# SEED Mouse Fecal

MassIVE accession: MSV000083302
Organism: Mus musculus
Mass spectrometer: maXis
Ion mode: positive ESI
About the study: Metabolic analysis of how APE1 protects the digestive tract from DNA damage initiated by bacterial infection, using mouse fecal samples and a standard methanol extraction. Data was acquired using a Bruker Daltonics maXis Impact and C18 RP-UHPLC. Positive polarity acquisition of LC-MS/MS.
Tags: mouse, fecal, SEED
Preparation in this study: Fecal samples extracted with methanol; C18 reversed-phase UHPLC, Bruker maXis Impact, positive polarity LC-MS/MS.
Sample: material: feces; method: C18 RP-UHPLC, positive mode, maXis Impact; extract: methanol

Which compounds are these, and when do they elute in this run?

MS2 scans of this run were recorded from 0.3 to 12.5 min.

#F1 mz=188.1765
171.1480 172 C9H19N2O+ (NH3 lost)
140.0529 124
137.0443 121
119.0299 218
101.0199 266
100.0762 999 C5H10NO+ (C4H12N2 lost)
84.9607 291
84.0817 663 C5H10N+
83.0082 142
72.0816 448 C4H10N+
-> C9H22N3O+; most likely C9H21N3O as [M+H]+. No structure assigned. Observed at 0.3 min.
Ranked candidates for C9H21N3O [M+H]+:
- N1-Acetylspermidine, CC(=O)NCCCNCCCCN 0.28
- N8-Acetylspermidine, CC(=O)NCCCCNCCCN 0.04
- 5-amino-N-(4-aminobutyl)pentanamide, NCCCCNC(=O)CCCCN 0.03
- other 0.65

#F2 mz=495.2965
495.2958 999 C28H39N4O4+ (precursor)
478.2708 146 C28H36N3O4+ (NH3 lost)
467.2728 72
466.2704 290 C27H36N3O4+ (CH3N lost)
452.2529 108 C26H34N3O4+ (C2H5N lost)
421.2114 116 C25H29N2O4+ (C3H10N2 lost)
155.1184 148 C8H15N2O+
129.1028 80 C6H13N2O+
120.0811 76 C8H10N+
112.1123 87 C7H14N+
-> C28H39N4O4+; most likely C28H38N4O4 as [M+H]+. No structure assigned. Observed at 3.1 min.
Ranked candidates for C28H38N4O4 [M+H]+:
- O=C1CC2NCCCNCCCCN(CCCN1)C(=O)CCc1ccc(O)c(c1)Oc1ccc2cc1 (in silico) 0.14
- O=C1CC2NCCCNCCCCN(CCCN1)C(=O)C(Cc1ccc(O)cc1)c1cc2ccc1O (in silico) 0.03
- other 0.83

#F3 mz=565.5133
266.2549 189
265.2511 999 C18H33O+
247.2400 440 C18H31+
177.1626 147 C13H21+
163.1452 199
149.1325 290 C11H17+
135.1156 362 C10H15+
123.0408 220
121.0996 203 C9H13+
95.0852 215 C7H11+
-> The ion is C36H69O4+. Observed at 8.5 min.

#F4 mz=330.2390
268.0956 35
174.1324 42
173.1290 999 C8H17N2O2+
129.1034 47 C6H13N2O+
128.1076 147 C7H14NO+
120.0810 53 C8H10N+
110.0715 50 C5H8N3+
87.0547 35
86.0970 365 C5H12N+
84.0820 55 C5H10N+
-> C16H32N3O4+; most likely C16H31N3O4 as [M+H]+. No structure assigned. Observed at 3.1 min.

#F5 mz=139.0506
139.0504 183
137.0458 104
121.0395 665 C6H5N2O+ (H2O lost)
119.0364 81
95.0604 159 C5H7N2+ (CO2 lost)
94.0661 121
94.0504 89
93.0455 999 C5H5N2+ (CH2O2 lost)
92.0514 105
81.0458 99 C4H5N2+ (C2H2O2 lost)
-> C6H7N2O2+; most likely C6H6N2O2 as [M+H]+. No structure assigned. Observed at 0.3 min.
Ranked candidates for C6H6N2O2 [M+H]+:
- Urocanic acid, O=C(O)C=Cc1cnc[nH]1 0.40
- 3-imino-4H-pyridine-2-carboxylic acid, N=C1CC=CN=C1C(=O)O 0.03
- 4H-diazepine-7-carboxylic acid, O=C(O)C1=NN=CCC=C1 0.03
- other 0.54

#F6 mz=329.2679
255.1194 417
133.1012 386 C10H13+
123.0792 556 C8H11O+
123.0430 524 C7H7O2+
109.1028 817 C8H13+
107.0853 736 C8H11+
97.0652 999 C6H9O+
95.0857 937 C7H11+
81.0697 496 C6H9+
79.0540 490 C6H7+
-> C19H37O4+; most likely C19H36O4 as [M+H]+. No structure assigned. Observed at 6.5 min.
Ranked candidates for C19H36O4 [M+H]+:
- Avocadene 1-acetate, C=CCCCCCCCCCCCC(O)CC(O)COC(C)=O 0.06
- CCC=CC(CC)CC(O)(CC)CC(CC)C(O)CC(=O)OC 0.05
- CCCCC(CC)CC1(CC)CC(CC)C(CC(=O)OC)OO1 0.03
- other 0.86

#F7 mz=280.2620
245.2251 258 C18H29+ (H2O + NH3 lost)
147.1162 323 C11H15+
133.1006 343 C10H13+
121.1008 258 C9H13+
119.0848 270 C9H11+
109.1008 506 C8H13+
107.0844 243 C8H11+
95.0854 999 C7H11+
83.0860 278 C6H11+
81.0702 545 C6H9+
-> The ion is C18H34NO+. Observed at 7.5 min.

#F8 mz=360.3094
342.2985 162 C20H40NO3+ (H2O lost)
324.2873 139 C20H38NO2+ (2 H2O lost)
300.2883 175 C18H38NO2+ (C2H4O2 lost)
283.2800 248
282.2786 999 C18H36NO+ (C2H6O3 lost)
270.2784 99 C17H36NO+ (C3H6O3 lost)
265.2685 205
264.2682 920 C18H34N+ (C2H8O4 lost)
254.2849 185 C17H36N+
107.0858 107 C8H11+
-> The ion is C20H42NO4+. Observed at 6.7 min.

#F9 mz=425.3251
389.3035 198 C25H41O3+ (2 H2O lost)
189.1283 163 C13H17O+
163.0737 266 C10H11O2+
149.0958 240 C10H13O+
149.0590 333 C9H9O2+
137.0598 878 C8H9O2+
135.1193 170
123.0434 999 C7H7O2+
109.1006 218 C8H13+
81.0696 297 C6H9+
-> C25H45O5+; most likely C25H44O5 as [M+H]+. No structure assigned. Observed at 6.2 min.

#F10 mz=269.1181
251.1048 88 C17H15O2+ (H2O lost)
209.0934 101
175.0758 999 C11H11O2+ (C6H6O lost)
159.1161 69
133.0649 132 C9H9O+
121.0664 96 C8H9O+
113.0611 70 C6H9O2+
107.0491 81 C7H7O+
98.9788 72
93.0698 113 C7H9+
-> Tentative composition C17H17O3+. Observed at 4.5 min.

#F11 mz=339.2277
339.2284 999 C18H31N2O4+ (precursor)
322.2221 228
321.2166 925 C18H29N2O3+ (H2O lost)
304.2098 143
303.2059 383 C18H27N2O2+ (2 H2O lost)
275.2108 178 C17H27N2O+ (CH2O2 + H2O lost)
181.0991 85 C9H13N2O2+
164.0706 159 C9H10NO2+
130.0666 100 C9H8N+
123.0444 108 C7H7O2+
-> Tentative composition C18H31N2O4+. Observed at 3.8 min.

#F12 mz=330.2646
330.2642 709 C18H36NO4+ (precursor)
313.2587 166
312.2543 999 C18H34NO3+ (H2O lost)
295.2442 131
294.2433 756 C18H32NO2+ (2 H2O lost)
277.0846 177
276.2343 169 C18H30NO+ (3 H2O lost)
121.1018 137 C9H13+
107.0497 178 C7H7O+
95.0860 133 C7H11+
-> C18H36NO4+; most likely C18H35NO4 as [M+H]+. No structure assigned. Observed at 4.0 min.

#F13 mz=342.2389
340.2275 228
229.1547 999 C11H21N2O3+
185.1632 127 C10H21N2O+
165.1034 151 C9H13N2O+
129.1014 109 C6H13N2O+
120.0818 394 C8H10N+
110.0747 104
86.0976 367 C5H12N+
84.0814 134 C5H10N+
70.0656 226 C4H8N+
-> C17H32N3O4+; most likely C17H31N3O4 as [M+H]+. No structure assigned. Observed at 3.3 min.
Ranked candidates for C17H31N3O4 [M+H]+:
- diprotin A, CCC(C)C(N)C(=O)N1CCCC1C(=O)NC(C(=O)O)C(C)CC 0.10
- other 0.90

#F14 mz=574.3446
374.2322 146 C17H32N3O6+
314.2073 211
243.1344 774 C11H19N2O4+
215.1400 384 C10H19N2O3+
201.1244 982 C9H17N2O3+
197.1292 114 C10H17N2O2+
173.1289 999 C8H17N2O2+
136.0762 107 C8H10NO+
120.0818 149 C8H10N+
86.0975 190 C5H12N+
-> C26H48N5O9+; most likely C26H47N5O9 as [M+H]+. No structure assigned. Observed at 3.7 min.

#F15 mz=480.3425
480.3421 675 C24H51NO6P+ (precursor)
240.0992 281 C8H19NO5P+
185.0750 56
184.0725 999 C5H15NO4P+
181.0260 260 C5H10O5P+
166.0621 114 C5H13NO3P+
124.9994 398 C2H6O4P+
105.1096 46
104.1070 834 C5H14NO+
86.0962 187 C5H12N+
-> C24H51NO6P+; most likely C24H50NO6P as [M+H]+. No structure assigned. Observed at 6.8 min.

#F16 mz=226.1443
182.0626 191
181.0771 200
167.0696 80 C9H11O3+ (C3H9N lost)
154.0645 82
133.1020 76 C10H13+ (C2H7NO3 lost)
123.1171 245 C9H15+
109.1020 999 C8H13+
95.0877 95
95.0493 84 C6H7O+
81.0703 200 C6H9+
-> The ion is C12H20NO3+. Observed at 3.1 min.

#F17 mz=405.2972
387.2898 168 C25H39O3+ (H2O lost)
191.1062 102 C12H15O2+
164.0784 102
163.0747 664 C10H11O2+
151.0732 167
149.0590 739 C9H9O2+
137.0564 95
135.1155 95 C10H15+
123.0432 999 C7H7O2+
121.0992 82
-> The ion is C25H41O4+. Observed at 7.3 min.

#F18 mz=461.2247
243.1353 674 C11H19N2O4+
201.1244 181 C9H17N2O3+
201.0871 497 C8H13N2O4+
197.1287 435 C10H17N2O2+
173.1267 157 C8H17N2O2+
173.0918 999 C7H13N2O3+
155.0827 229 C7H11N2O2+
132.1028 359 C6H14NO2+
102.0561 334 C4H8NO2+
84.0464 150 C4H6NO+
-> C19H33N4O9+; most likely C19H32N4O9 as [M+H]+. No structure assigned. Observed at 2.4 min.

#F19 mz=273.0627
273.0622 371 C12H9N4O4+ (precursor)
246.0524 401 C11H8N3O4+ (HCN lost)
230.0588 80 C11H8N3O3+ (HNCO lost)
228.0416 572 C11H6N3O3+ (CH3NO lost)
220.0697 77
202.0615 999 C10H8N3O2+ (C2HNO2 lost)
195.0907 83
148.0396 82 C8H6NO2+
135.0808 108
110.0717 133
-> C12H9N4O4+; most likely C12H8N4O4 as [M+H]+. No structure assigned. Observed at 3.0 min.
Ranked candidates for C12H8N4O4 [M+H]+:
- 10-methyl-2,4-dioxobenzo[g]pteridine-7-carboxylic acid, Cn1c2nc(=O)[nH]c(=O)c-2nc2cc(C(=O)O)ccc21 0.25
- 7-methyl-2,4-dioxo-1H-benzo[g]pteridine-8-carboxylic acid, Cc1cc2nc3c(=O)[nH]c(=O)[nH]c3nc2cc1C(=O)O 0.18
- 8-methyl-2,4-dioxo-1H-benzo[g]pteridine-7-carboxylic acid, Cc1cc2nc3[nH]c(=O)[nH]c(=O)c3nc2cc1C(=O)O 0.11
- 4-(2,6-dioxo-3,5-dihydropurin-8-yl)benzoic acid, O=C1NC(=O)C2N=C(c3ccc(C(=O)O)cc3)N=C2N1 0.05
- other 0.41

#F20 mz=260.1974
243.1704 67 C12H23N2O3+ (NH3 lost)
147.1129 97 C6H15N2O2+
130.0861 113 C6H12NO2+
129.1023 89 C6H13N2O+
127.0484 43
121.1014 41
86.0968 131 C5H12N+
85.0853 66
84.0817 999 C5H10N+
72.0822 48 C4H10N+
-> Level 3: C12H25N3O3 | [M+H]+ | Lysyl-Isoleucine or isomer | CCC(C)C(NC(=O)C(N)CCCCN)C(=O)O The spectrum does not separate it from H-Lys-Leu-OH (CC(C)CC(NC(=O)C(N)CCCCN)C(=O)O). Observed at 0.5 min.

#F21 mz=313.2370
295.2258 239 C18H31O3+ (H2O lost)
159.1141 242
151.1115 222 C10H15O+
145.1024 264 C11H13+
141.1279 999 C9H17O+
135.1180 327 C10H15+
107.0879 289
105.0707 290 C8H9+
93.0714 264 C7H9+
91.0564 246
-> The ion is C18H33O4+. Observed at 5.2 min.

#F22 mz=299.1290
217.1098 93
180.1025 69
159.1194 86
159.0817 198 C11H11O+
157.1032 95 C12H13+
149.0582 69 C9H9O2+
145.0641 199 C10H9O+
133.0651 658 C9H9O+
107.0499 999 C7H7O+
105.0705 324 C8H9+
-> C18H19O4+; most likely C18H18O4 as [M+H]+. No structure assigned. Observed at 4.6 min.

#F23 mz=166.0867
166.0870 71 C9H12NO2+ (precursor)
125.0776 47
124.0761 370 C7H10NO+ (C2H2O lost)
120.0824 130 C8H10N+ (CH2O2 lost)
109.0527 999
107.0492 430 C7H7O+ (C2H5NO lost)
106.0663 74 C7H8N+ (C2H4O2 lost)
103.0539 104 C8H7+ (CH5NO2 lost)
95.0493 69 C6H7O+ (C3H5NO lost)
79.0550 56 C6H7+ (C3H5NO2 lost)
-> C9H12NO2+; most likely C9H11NO2 as [M+H]+. No structure assigned. Observed at 1.1 min.
Ranked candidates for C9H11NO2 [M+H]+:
- N-(4-hydroxy-2-methylphenyl)acetamide, CC(=O)Nc1ccc(O)cc1C 0.21
- other 0.79

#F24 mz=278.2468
135.1161 383 C10H15+
121.1005 309 C9H13+
119.0857 272 C9H11+
109.1008 553 C8H13+
107.0850 349 C8H11+
95.0855 999 C7H11+
93.0699 492 C7H9+
81.0701 864 C6H9+
79.0537 315 C6H7+
67.0550 311 C5H7+
-> The ion is C18H32NO+. Observed at 7.1 min.

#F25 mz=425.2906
371.2583 654 C24H35O3+ (3 H2O lost)
353.2478 598 C24H33O2+ (H8O4 lost)
287.2021 242
241.1969 346
227.1809 999 C17H23+
211.1480 188 C16H19+
185.1335 289 C14H17+
159.1171 317 C12H15+
147.1179 190 C11H15+
133.1027 186 C10H13+
-> C24H41O6+; most likely C24H40O6 as [M+H]+. No structure assigned. Observed at 4.6 min.
Ranked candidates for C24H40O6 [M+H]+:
- CC(CCC(=O)O)C1CCC2C3C(O)C(O)C4CC(O)CCC4(C)C3CC(O)C12C 0.17
- CC(CCC(=O)O)C1(O)CCC2C3C(O)CC4CC(O)CCC4(C)C3CC(O)C21C 0.12
- CC(CCC(=O)O)C1C(O)CC2C3C(O)CC4CC(O)CCC4(C)C3CC(O)C21C 0.08
- 1beta-Hydroxycholic acid, CC(CCC(=O)O)C1CCC2C3C(O)CC4CC(O)CC(O)C4(C)C3CC(O)C12C 0.08
- other 0.55

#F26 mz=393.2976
375.2850 109
265.1013 37
163.0725 50
149.0571 46
137.0587 94 C8H9O2+
135.1175 38
124.0452 93
123.1145 60
123.0802 133 C8H11O+
123.0435 999 C7H7O2+
-> C24H41O4+; most likely C24H40O4 as [M+H]+. No structure assigned. Observed at 7.4 min.

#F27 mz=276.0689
274.2730 234
216.0485 461 C12H10NOS+ (C2H4O2 lost)
203.0359 200
202.0314 999 C11H8NOS+ (C3H6O2 lost)
184.0217 136 C11H6NS+ (C3H8O3 lost)
174.0388 140 C10H8NS+
171.0671 221
169.0531 379
158.0603 350 C10H8NO+
143.0742 131
-> The ion is C14H14NO3S+. Observed at 6.0 min.
